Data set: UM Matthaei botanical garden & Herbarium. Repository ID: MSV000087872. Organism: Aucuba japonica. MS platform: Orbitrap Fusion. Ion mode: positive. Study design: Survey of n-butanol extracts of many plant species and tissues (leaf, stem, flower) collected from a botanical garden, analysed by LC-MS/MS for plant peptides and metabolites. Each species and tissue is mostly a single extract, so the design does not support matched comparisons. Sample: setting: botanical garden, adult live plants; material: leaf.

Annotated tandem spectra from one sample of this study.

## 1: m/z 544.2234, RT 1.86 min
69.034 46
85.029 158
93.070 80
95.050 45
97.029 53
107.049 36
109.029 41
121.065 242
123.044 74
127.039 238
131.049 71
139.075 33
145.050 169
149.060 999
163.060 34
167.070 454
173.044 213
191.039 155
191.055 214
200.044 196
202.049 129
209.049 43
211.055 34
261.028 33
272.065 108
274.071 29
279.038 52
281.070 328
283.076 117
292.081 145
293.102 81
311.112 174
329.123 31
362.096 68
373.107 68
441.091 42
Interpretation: C21H38NO15+; most likely C21H34O15 as [M+NH4]+. No structure assigned. Confidence 0.95.
Annotated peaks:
  69.034 C4H5O+
  85.029 C4H5O2+
  93.070 C7H9+
  95.050 C6H7O+
  97.029 C5H5O2+
  109.029 C6H5O2+
  121.065 C8H9O+
  123.044 C7H7O2+
  127.039 C6H7O3+
  131.049 C9H7O+
  145.050 C6H9O4+
  149.060 C9H9O2+
  167.070 C9H11O3+
  173.044 C7H9O5+
  191.055 C7H11O6+
  202.049 C11H8NO3+
  283.076 C20H11O2+
  292.081 C14H14NO6+
  293.102 C15H17O6+

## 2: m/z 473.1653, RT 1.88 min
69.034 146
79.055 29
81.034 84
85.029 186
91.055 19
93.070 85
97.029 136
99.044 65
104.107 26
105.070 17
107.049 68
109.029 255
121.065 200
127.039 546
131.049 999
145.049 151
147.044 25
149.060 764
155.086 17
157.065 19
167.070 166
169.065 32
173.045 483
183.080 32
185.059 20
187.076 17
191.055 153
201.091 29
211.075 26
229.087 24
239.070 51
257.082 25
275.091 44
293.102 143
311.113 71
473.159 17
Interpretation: Best ion formula, uncertain: C21H29O12+. Confidence 0.70.
Annotated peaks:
  69.034 C4H5O+
  81.034 C5H5O+
  85.029 C4H5O2+
  93.070 C7H9+
  97.029 C5H5O2+
  99.044 C5H7O2+
  107.049 C7H7O+
  109.029 C6H5O2+
  121.065 C8H9O+
  127.039 C6H7O3+
  131.049 C9H7O+
  145.049 C6H9O4+
  149.060 C9H9O2+
  167.070 C9H11O3+
  173.045 C7H9O5+
  191.055 C7H11O6+
  239.070 C15H11O3+
  275.091 C15H15O5+ (C6H14O7 lost)
  293.102 C15H17O6+ (C6H12O6 lost)
  311.113 C15H19O7+ (C6H10O5 lost)

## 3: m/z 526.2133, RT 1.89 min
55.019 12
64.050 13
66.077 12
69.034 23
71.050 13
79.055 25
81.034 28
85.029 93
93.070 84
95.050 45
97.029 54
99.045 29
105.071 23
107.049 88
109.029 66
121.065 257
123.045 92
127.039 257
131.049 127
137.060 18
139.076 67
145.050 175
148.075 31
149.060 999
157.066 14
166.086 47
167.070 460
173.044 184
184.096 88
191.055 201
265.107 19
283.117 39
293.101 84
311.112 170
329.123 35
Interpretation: C21H36NO14+; most likely C21H32O14 as [M+NH4]+. No structure assigned. Confidence 0.98.
Annotated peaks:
  85.029 C4H5O2+
  93.070 C7H9+
  95.050 C6H7O+
  97.029 C5H5O2+
  107.049 C7H7O+
  109.029 C6H5O2+
  121.065 C8H9O+
  123.045 C7H7O2+
  127.039 C6H7O3+
  131.049 C9H7O+
  139.076 C8H11O2+
  145.050 C6H9O4+
  149.060 C9H9O2+
  166.086 C9H12NO2+
  167.070 C9H11O3+
  173.044 C7H9O5+
  184.096 C9H14NO3+
  191.055 C7H11O6+

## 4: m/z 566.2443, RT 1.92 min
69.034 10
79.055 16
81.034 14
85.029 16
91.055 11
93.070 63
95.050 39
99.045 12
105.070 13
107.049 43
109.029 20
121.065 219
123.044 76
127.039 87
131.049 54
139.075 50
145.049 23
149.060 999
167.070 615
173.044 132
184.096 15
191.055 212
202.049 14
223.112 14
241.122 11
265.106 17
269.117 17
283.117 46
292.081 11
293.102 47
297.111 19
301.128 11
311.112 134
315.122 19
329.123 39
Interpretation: C24H40NO14+; most likely C24H36O14 as [M+NH4]+. No structure assigned. Confidence 0.98.
Annotated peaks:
  93.070 C7H9+
  107.049 C7H7O+
  121.065 C8H9O+
  123.044 C7H7O2+
  127.039 C6H7O3+
  131.049 C9H7O+
  139.075 C8H11O2+
  149.060 C9H9O2+
  167.070 C9H11O3+
  173.044 C7H9O5+
  191.055 C7H11O6+
  283.117 C14H19O6+
  293.102 C15H17O6+
  311.112 C15H19O7+

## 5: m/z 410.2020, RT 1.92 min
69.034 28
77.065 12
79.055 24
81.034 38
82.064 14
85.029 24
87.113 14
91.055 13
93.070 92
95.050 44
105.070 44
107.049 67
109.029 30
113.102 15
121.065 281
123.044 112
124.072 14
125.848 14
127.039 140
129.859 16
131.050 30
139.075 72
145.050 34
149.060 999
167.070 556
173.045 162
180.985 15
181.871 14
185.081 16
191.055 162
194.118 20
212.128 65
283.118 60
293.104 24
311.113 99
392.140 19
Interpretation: C17H32NO10+; most likely C17H28O10 as [M+NH4]+. No structure assigned. Confidence 0.98.
Annotated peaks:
  93.070 C7H9+
  95.050 C6H7O+
  105.070 C8H9+
  107.049 C7H7O+
  121.065 C8H9O+
  123.044 C7H7O2+
  127.039 C6H7O3+
  139.075 C8H11O2+
  149.060 C9H9O2+
  167.070 C9H11O3+
  173.045 C7H9O5+
  191.055 C7H11O6+
  212.128 C11H18NO3+ (C6H14O7 lost)
  283.118 C14H19O6+ (C3H13NO4 lost)
  311.113 C15H19O7+ (C2H13NO3 lost)

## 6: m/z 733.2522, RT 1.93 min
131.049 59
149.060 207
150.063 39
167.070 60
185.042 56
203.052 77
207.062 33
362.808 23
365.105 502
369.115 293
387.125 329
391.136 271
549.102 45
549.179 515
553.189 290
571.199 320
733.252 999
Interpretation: C30H46NaO19+; most likely C30H46O19 as [M+Na]+. No structure assigned. Likely class: Prenol lipids. Confidence 0.98.
Annotated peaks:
  131.049 C9H7O+
  149.060 C9H9O2+
  167.070 C9H11O3+
  185.042 C6H10NaO5+
  203.052 C6H12NaO6+
  207.062 C9H12NaO4+
  365.105 C12H22NaO11+
  369.115 C15H22NaO9+
  387.125 C15H24NaO10+
  391.136 C18H24NaO8+
  549.179 C21H34NaO15+ (C9H12O4 lost)
  553.189 C24H34NaO13+ (C6H12O6 lost)
  571.199 C24H36NaO14+ (C6H10O5 lost)
  733.252 C30H46NaO19+ (precursor)

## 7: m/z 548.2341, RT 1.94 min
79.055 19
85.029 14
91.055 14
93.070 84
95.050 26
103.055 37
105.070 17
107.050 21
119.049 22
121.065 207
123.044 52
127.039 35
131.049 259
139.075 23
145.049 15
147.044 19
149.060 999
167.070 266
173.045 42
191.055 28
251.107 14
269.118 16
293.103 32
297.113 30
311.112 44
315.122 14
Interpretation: C24H38NO13+; most likely C24H34O13 as [M+NH4]+. No structure assigned. Confidence 0.96.
Annotated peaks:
  93.070 C7H9+
  121.065 C8H9O+
  123.044 C7H7O2+
  131.049 C9H7O+
  149.060 C9H9O2+
  167.070 C9H11O3+
  173.045 C7H9O5+
  311.112 C15H19O7+

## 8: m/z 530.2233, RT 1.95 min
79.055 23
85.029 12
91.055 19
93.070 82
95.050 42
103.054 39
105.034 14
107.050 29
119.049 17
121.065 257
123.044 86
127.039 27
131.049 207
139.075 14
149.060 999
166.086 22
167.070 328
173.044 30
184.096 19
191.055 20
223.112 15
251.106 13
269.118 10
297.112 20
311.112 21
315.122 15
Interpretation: C24H36NO12+; most likely C24H32O12 as [M+NH4]+. No structure assigned. Confidence 1.00.
Annotated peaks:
  93.070 C7H9+
  95.050 C6H7O+
  121.065 C8H9O+
  123.044 C7H7O2+
  131.049 C9H7O+
  149.060 C9H9O2+
  167.070 C9H11O3+

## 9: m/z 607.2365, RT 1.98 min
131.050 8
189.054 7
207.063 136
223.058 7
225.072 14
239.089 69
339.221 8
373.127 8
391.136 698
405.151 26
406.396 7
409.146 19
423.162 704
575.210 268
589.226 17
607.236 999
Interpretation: C28H40NaO13+; most likely C28H40O13 as [M+Na]+. No structure assigned. Confidence 0.96.
Annotated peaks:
  207.063 C9H12NaO4+
  239.089 C10H16NaO5+
  391.136 C18H24NaO8+
  423.162 C19H28NaO9+ (C9H12O4 lost)
  575.210 C27H36NaO12+ (CH4O lost)
  607.236 C28H40NaO13+ (precursor)

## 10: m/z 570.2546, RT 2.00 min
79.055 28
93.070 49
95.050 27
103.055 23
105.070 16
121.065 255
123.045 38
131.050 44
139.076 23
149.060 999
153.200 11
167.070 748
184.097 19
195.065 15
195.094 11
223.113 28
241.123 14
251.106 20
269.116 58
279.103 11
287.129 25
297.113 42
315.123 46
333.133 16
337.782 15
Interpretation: C27H40NO12+; most likely C27H36O12 as [M+NH4]+. No structure assigned. Confidence 0.98.
Annotated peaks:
  93.070 C7H9+
  121.065 C8H9O+
  131.050 C9H7O+
  149.060 C9H9O2+
  167.070 C9H11O3+
  269.116 C17H17O3+
  297.113 C18H17O4+
  315.123 C18H19O5+

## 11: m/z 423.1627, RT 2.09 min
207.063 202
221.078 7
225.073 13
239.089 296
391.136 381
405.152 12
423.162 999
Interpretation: C19H28NaO9+; most likely C19H28O9 as [M+Na]+. No structure assigned. Confidence 0.93.
Annotated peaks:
  207.063 C9H12NaO4+
  239.089 C10H16NaO5+ (C9H12O4 lost)
  391.136 C18H24NaO8+ (CH4O lost)
  423.162 C19H28NaO9+ (precursor)

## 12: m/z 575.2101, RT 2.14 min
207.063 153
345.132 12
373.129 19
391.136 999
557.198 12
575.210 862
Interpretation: C27H36NaO12+; most likely C27H36O12 as [M+Na]+. No structure assigned. Confidence 0.95.
Annotated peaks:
  207.063 C9H12NaO4+
  391.136 C18H24NaO8+ (C9H12O4 lost)
  575.210 C27H36NaO12+ (precursor)
